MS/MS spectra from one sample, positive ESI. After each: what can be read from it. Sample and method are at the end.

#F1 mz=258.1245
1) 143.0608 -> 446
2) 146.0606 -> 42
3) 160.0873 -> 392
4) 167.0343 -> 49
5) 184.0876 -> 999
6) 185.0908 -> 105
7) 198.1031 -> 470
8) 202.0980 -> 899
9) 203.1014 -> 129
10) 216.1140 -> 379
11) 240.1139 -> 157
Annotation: Likely formula C14H15N3O2 ([M+H]+, ion C14H16N3O2+). Estimated probability 0.96. tR 482 s.
Peak assignments: 143.0608 C9H7N2+; 146.0606 C9H8NO+; 160.0873 C9H10N3+ (loss of C5H6O2); 184.0876 C11H10N3+ (loss of C3H6O2); 198.1031 C12H12N3+ (loss of C2H4O2); 202.0980 C11H12N3O+ (loss of C3H4O); 216.1140 C12H14N3O+ (loss of C2H2O); 240.1139 C14H14N3O+ (loss of H2O)

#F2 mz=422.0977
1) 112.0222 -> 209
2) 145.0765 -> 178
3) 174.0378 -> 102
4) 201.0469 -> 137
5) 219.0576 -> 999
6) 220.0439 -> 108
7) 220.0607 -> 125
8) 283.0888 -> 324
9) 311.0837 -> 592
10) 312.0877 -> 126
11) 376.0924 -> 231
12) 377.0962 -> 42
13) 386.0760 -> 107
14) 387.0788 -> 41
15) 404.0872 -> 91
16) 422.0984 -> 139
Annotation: Precursor ion composition C15H14F2N9O2S+; no structure assigned. tR 447 s.
Peak assignments: 145.0765 C9H9N2+; 376.0924 C14H12F2N9S+ (loss of CH2O2); 386.0760 C15H10F2N9S+ (loss of 2 H2O); 404.0872 C15H12F2N9OS+ (loss of H2O); 422.0984 C15H14F2N9O2S+ precursor

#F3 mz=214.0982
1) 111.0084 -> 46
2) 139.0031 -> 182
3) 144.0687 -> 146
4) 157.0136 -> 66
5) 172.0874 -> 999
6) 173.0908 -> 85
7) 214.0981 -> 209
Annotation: Likely formula C12H11N3O ([M+H]+, ion C12H12N3O+). Estimated probability 0.91. tR 476 s.
Peak assignments: 144.0687 C9H8N2+•; 172.0874 C10H10N3+ (loss of C2H2O); 214.0981 C12H12N3O+ precursor
Possible structures for C12H11N3O [M+H]+ (probability): 11% 1,2,3,5-tetrahydro-[1,4]diazepino[2,3-c]quinolin-4-one, O=C1CCNc2c(cnc3ccccc23)N1; 89% none of these

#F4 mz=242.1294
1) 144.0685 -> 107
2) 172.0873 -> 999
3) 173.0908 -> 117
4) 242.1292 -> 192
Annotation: Likely formula C14H15N3O ([M+H]+, ion C14H16N3O+). Estimated probability 0.96. tR 533 s.
Peak assignments: 144.0685 C9H8N2+•; 172.0873 C10H10N3+ (loss of C4H6O); 242.1292 C14H16N3O+ precursor

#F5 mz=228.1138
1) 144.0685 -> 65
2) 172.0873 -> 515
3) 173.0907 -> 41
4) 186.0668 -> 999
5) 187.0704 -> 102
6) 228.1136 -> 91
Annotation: Likely formula C13H13N3O ([M+H]+, ion C13H14N3O+). Estimated probability 0.89. tR 505 s.
Peak assignments: 172.0873 C10H10N3+ (loss of C3H4O); 186.0668 C10H8N3O+ (loss of C3H6); 228.1136 C13H14N3O+ precursor
Possible structures for C13H13N3O [M+H]+ (probability): 36% CC1CNc2c(cnc3ccccc23)NC1=O; 64% none of these

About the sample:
Organism: Homo sapiens
MS platform: Q Exactive
Material: cultured cells
Data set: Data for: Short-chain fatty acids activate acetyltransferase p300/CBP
